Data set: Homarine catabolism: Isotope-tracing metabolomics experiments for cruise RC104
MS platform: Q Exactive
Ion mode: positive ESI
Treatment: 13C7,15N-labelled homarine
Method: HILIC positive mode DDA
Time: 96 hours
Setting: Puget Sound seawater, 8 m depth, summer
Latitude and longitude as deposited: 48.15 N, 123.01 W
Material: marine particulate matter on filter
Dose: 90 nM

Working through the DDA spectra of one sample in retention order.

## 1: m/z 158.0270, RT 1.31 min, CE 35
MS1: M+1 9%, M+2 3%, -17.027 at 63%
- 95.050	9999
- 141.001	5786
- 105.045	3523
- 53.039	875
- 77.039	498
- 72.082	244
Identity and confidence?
Main product ions: 141.001 C6H5O2S+, 95.050 C6H7O+. [M+H]+ of Benzenesulfonamide (C6H7NO2S); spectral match. c1ccccc1S(=N)(=O)O

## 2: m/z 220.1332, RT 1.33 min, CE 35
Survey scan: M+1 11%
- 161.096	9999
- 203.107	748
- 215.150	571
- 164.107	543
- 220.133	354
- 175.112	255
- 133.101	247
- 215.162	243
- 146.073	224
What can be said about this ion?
Fragments: 203.107 C13H15O2+, 161.096 C11H13O+. Ion formula C13H18NO2+; adduct and structure open.

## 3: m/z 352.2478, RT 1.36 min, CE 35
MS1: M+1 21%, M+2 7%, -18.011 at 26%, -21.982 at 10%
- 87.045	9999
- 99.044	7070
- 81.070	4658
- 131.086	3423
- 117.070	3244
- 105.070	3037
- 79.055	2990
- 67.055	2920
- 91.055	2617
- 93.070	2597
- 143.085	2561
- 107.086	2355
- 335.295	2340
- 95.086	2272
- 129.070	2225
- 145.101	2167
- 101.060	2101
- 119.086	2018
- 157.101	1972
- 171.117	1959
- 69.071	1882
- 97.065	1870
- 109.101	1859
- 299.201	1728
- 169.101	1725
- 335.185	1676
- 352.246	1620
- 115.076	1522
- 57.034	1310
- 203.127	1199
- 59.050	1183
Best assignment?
Assigned ions: 131.086 C10H11+, 99.044 C5H7O2+, 87.045 C4H7O2+, 81.070 C6H9+. Ion formula C20H34NO4+; adduct and structure open.

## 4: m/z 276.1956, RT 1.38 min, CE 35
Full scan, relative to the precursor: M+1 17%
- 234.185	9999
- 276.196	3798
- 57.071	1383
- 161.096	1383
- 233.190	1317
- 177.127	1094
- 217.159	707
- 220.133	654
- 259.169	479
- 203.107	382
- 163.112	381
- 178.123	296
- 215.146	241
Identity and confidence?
Assigned ions: 234.185 C15H24NO+, 161.096 C11H13O+, 57.071 C4H9+. Ion formula C17H26NO2+; adduct and structure open.
Chance of each structure for C17H25NO2 [M+H]+: CC(C)(C)c1cc(C2CC(=O)N2)cc(C(C)(C)C)c1O (in silico) 0.10 | 3-(3,5-ditert-butyl-2-hydroxyphenyl)prop-2-enamide, CC(C)(C)c1cc(C=CC(N)=O)c(O)c(C(C)(C)C)c1 0.03 | none of these 0.87

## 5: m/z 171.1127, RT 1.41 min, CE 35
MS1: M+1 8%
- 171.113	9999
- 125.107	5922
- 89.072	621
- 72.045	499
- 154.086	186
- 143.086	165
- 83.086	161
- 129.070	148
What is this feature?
Peaks explained: 125.107 C7H13N2+, 89.072 C3H9N2O+, 72.045 C3H6NO+. Likely formula C8H14N2O2 ([M+H]+, ion C8H15N2O2+). Likely class: Carboxylic acids and derivatives.

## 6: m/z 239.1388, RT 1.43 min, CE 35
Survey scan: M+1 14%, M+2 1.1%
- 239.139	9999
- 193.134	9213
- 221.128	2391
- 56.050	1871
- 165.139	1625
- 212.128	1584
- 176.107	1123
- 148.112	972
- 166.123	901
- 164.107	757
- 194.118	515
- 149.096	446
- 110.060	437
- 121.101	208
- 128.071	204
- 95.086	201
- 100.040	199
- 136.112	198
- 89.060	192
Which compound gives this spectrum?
Peaks explained: 221.128 C12H17N2O2+, 193.134 C11H17N2O+. Ion formula C12H19N2O3+; adduct and structure open. Likely class: Carboxylic acids and derivatives.
Chance of each structure for C12H18N2O3 [M+H]+: O=C(O)C1C2CNCC(C2)C2CCCC(=O)N21 0.04 | 2-amino-6-(2-formyl-5-methylpyrrol-1-yl)hexanoic acid, Cc1ccc(C=O)n1CCCCC(N)C(=O)O (in silico) 0.04 | O=C(O)C1CC2(CN1)CC1(CCCC1)NC2=O 0.03 | none of these 0.89

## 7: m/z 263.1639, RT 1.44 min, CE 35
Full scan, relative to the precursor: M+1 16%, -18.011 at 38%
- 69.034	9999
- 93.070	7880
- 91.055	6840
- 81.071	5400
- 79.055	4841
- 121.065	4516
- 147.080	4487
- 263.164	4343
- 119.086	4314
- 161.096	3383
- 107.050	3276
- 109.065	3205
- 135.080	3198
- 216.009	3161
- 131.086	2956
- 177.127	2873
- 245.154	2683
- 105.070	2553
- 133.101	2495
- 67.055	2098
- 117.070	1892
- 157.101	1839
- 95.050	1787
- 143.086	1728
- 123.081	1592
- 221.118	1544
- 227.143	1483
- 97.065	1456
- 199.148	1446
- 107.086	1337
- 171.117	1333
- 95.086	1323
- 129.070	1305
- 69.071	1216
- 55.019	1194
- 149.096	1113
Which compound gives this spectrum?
Peaks explained: 93.070 C7H9+, 91.055 C7H7+, 69.034 C4H5O+. Ion formula C16H23O3+; adduct and structure open.

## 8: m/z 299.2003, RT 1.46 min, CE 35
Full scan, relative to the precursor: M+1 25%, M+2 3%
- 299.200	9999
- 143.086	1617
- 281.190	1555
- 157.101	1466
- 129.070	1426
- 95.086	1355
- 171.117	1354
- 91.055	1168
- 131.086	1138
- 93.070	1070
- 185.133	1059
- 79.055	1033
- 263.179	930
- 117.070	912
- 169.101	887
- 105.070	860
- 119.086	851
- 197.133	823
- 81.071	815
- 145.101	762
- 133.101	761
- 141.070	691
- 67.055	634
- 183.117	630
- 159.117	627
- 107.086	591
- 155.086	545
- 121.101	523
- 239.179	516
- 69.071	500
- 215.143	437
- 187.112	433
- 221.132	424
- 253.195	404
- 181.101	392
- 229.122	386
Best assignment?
Fragments: 281.190 C20H25O+, 157.101 C12H13+, 143.086 C11H11+. Ion formula C20H27O2+; adduct and structure open.

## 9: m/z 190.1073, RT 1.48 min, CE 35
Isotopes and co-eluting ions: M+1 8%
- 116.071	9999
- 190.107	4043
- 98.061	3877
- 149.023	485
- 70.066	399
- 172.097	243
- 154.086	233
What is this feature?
Assigned ions: 116.071 C5H10NO2+, 98.061 C5H8NO+. Ion formula C8H16NO4+; adduct and structure open. Likely class: Carboxylic acids and derivatives.

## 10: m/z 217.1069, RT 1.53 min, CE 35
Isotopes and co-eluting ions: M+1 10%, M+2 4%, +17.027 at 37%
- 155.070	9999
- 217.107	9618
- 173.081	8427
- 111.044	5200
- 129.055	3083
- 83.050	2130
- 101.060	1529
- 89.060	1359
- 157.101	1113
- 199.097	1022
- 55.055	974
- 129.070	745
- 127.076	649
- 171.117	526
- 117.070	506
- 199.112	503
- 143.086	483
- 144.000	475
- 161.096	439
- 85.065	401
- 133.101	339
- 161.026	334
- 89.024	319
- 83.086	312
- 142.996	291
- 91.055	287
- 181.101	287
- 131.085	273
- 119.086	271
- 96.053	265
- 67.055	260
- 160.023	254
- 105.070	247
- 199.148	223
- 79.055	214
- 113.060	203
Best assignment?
Fragment formulas: 173.081 C8H13O4+, 155.070 C8H11O3+, 129.055 C6H9O3+, 111.044 C6H7O2+, 101.060 C5H9O2+, 83.050 C5H7O+. Ion formula C10H17O5+; adduct and structure open.

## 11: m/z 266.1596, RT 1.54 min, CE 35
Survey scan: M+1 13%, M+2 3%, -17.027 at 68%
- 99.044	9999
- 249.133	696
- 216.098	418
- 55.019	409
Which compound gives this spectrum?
Main product ions: 249.133 C11H21O6+, 99.044 C5H7O2+, 55.019 C3H3O+. Ion formula C11H24NO6+; adduct and structure open.

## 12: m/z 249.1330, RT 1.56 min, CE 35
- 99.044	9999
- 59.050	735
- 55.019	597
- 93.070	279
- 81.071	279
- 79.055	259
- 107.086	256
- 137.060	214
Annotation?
Fragment formulas: 99.044 C5H7O2+, 59.050 C3H7O+, 55.019 C3H3O+. Likely formula C11H20O6 ([M+H]+, ion C11H21O6+).
Chance of each structure for C11H20O6 [M+H]+: 2-[2-[2-(2-hydroxyethoxy)ethoxy]ethoxy]ethyl prop-2-enoate, C=CC(=O)OCCOCCOCCOCCO 0.49 | C=CC(=O)OCCOC(C)C(CO)(CO)CO 0.07 | none of these 0.44

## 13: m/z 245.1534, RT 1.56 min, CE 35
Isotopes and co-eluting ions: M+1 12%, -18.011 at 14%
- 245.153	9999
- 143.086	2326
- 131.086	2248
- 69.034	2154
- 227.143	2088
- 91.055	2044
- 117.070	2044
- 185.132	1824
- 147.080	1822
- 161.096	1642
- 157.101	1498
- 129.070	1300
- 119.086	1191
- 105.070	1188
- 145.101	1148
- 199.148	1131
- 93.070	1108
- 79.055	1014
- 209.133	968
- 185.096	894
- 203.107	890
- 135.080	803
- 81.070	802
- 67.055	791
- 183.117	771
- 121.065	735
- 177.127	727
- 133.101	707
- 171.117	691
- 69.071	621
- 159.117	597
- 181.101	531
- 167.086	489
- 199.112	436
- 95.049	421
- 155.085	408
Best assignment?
Peaks explained: 227.143 C16H19O+, 143.086 C11H11+, 131.086 C10H11+, 69.034 C4H5O+. Ion formula C16H21O2+; adduct and structure open.

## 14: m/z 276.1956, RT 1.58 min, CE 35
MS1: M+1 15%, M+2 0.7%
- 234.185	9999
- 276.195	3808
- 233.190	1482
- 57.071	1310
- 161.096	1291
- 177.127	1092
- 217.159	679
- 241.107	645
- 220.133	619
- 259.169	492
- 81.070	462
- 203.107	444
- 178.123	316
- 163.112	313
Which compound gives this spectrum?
Main product ions: 234.185 C15H24NO+, 233.190 C16H25O+, 161.096 C11H13O+, 57.071 C4H9+. Ion formula C17H26NO2+; adduct and structure open.
Chance of each structure for C17H25NO2 [M+H]+: CC(C)(C)c1cc(C2CC(=O)N2)cc(C(C)(C)C)c1O (in silico) 0.10 | 3-(3,5-ditert-butyl-2-hydroxyphenyl)prop-2-enamide, CC(C)(C)c1cc(C=CC(N)=O)c(O)c(C(C)(C)C)c1 0.03 | none of these 0.87

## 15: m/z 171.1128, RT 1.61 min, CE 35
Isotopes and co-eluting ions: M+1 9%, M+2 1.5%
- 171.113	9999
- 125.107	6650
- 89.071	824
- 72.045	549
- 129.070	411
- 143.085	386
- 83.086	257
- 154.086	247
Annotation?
Fragments: 125.107 C7H13N2+, 89.071 C3H9N2O+, 72.045 C3H6NO+. Likely formula C8H14N2O2 ([M+H]+, ion C8H15N2O2+). Likely class: Carboxylic acids and derivatives.

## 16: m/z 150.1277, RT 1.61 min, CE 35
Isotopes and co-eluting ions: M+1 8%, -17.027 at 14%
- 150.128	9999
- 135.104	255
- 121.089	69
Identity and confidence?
Ion formula C10H16N+; adduct and structure open.

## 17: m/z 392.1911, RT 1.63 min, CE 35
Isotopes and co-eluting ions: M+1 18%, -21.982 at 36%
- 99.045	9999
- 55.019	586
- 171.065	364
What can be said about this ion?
Fragment formulas: 99.045 C5H7O2+, 55.019 C3H3O+. Likely formula C17H26O9 ([M+NH4]+, ion C17H30NO9+). Likely class: Carboxylic acids and derivatives.
Chance of each structure for C17H26O9 [M+NH4]+: C=CC(=O)OCCOCCOCCOCCOC(=O)CCOC(=O)C=C (in silico) 0.17 | none of these 0.83

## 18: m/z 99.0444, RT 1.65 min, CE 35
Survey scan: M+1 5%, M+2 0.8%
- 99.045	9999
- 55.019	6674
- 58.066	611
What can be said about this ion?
Ion formula C5H7O2+; adduct and structure open. Possibly formed in the source.
